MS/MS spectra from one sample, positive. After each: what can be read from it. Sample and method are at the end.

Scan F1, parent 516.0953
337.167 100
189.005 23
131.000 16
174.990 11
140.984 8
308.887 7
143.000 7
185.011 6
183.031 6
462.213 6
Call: No confident match or formula. RT = 8.7 min

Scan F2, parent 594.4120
184.073 100 C5H15NO4P+
86.096 25 C5H12N+
125.000 16 C2H6O4P+
60.081 5 C3H10N+
594.412 5 C30H61NO8P+ (precursor)
71.073 2
104.107 2
98.984 2
Call: Likely formula C30H60NO8P ([M+H]+, ion C30H61NO8P+). Likely class: Glycerophospholipids. RT = 8.7 min

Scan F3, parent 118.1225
118.122 100 C6H16NO+ (precursor)
100.112 50 C6H14N+ loss of H2O
72.081 42 C4H10N+ loss of C2H6O
101.115 19
58.065 12 C3H8N+ loss of C3H8O
74.096 9 C4H12N+ loss of C2H4O
59.073 6
55.054 5 C4H7+ loss of C2H9NO
73.084 4
89.937 2
Call: Likely formula C6H15NO ([M+H]+, ion C6H16NO+). RT = 8.8 min.
Ranked candidates for C6H15NO [M+H]+: N,N-Diethylethanolamine, CCN(CC)CCO 0.38; 3-(ethylamino)butan-2-ol, CCNC(C)C(C)O 0.07; something else 0.55

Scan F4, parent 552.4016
104.107 100 C5H14NO+
184.073 93 C5H15NO4P+
86.096 48 C5H12N+
552.402 35 C28H59NO7P+ (precursor)
125.000 24 C2H6O4P+
60.081 14 C3H10N+
534.390 7 C28H57NO6P+ loss of H2O
71.073 5
57.070 3
98.984 3
Call: lysophosphatidylcholine; LPC 20:0; C28H58NO7P; [M+H]+. RT = 8.8 min

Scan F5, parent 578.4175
104.107 100 C5H14NO+
184.073 96 C5H15NO4P+
86.096 56 C5H12N+
125.000 30 C2H6O4P+
578.417 27 C30H61NO7P+ (precursor)
60.081 17 C3H10N+
560.407 6 C30H59NO6P+ loss of H2O
71.073 5
98.984 3
69.070 2
Call: LPC 22:1, C30H60NO7P, [M+H]+; lysophosphatidylcholine by its class-specific fragments. RT = 8.8 min

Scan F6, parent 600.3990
104.107 100 C5H14NO+
541.324 31 C27H51NaO7P+ loss of C3H9N
600.399 26 C30H60NNaO7P+ (precursor)
86.096 22 C5H12N+
146.982 12 C2H5NaO4P+
60.081 5 C3H10N+
55.054 4 C4H7+
71.073 4
69.070 4
91.069 3
Call: Lipid LPC 22:1 (C30H60NO7P, [M+Na]+); chains and positions are not fixed. RT = 8.8 min

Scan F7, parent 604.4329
104.107 100 C5H14NO+
184.073 75 C5H15NO4P+
604.435 46 C32H63NO7P+ (precursor)
86.096 34 C5H12N+
125.000 20 C2H6O4P+
60.081 11 C3H10N+
586.418 7
577.423 6 C31H62O7P+ loss of HCN
267.324 5
145.079 5
Call: lysophosphatidylcholine; LPC 24:2; C32H62NO7P; [M+H]+. RT = 8.9 min

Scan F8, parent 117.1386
100.112 100 C6H14N+ loss of NH3
72.081 43 C4H10N+ loss of C2H7N
55.054 11 C4H7+ loss of C2H10N2
117.139 6 C6H17N2+ (precursor)
99.100 2
72.044 1
74.096 1
100.076 1
58.065 1
71.068 1
Call: Likely formula C6H16N2 ([M+H]+, ion C6H17N2+). Likely class: Organonitrogen compounds. RT = 8.9 min

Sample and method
Organism: Mus musculus
Instrument: Q Exactive
Sample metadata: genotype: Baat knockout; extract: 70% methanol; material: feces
Project: BAAT knockout mouse metabolome
Repository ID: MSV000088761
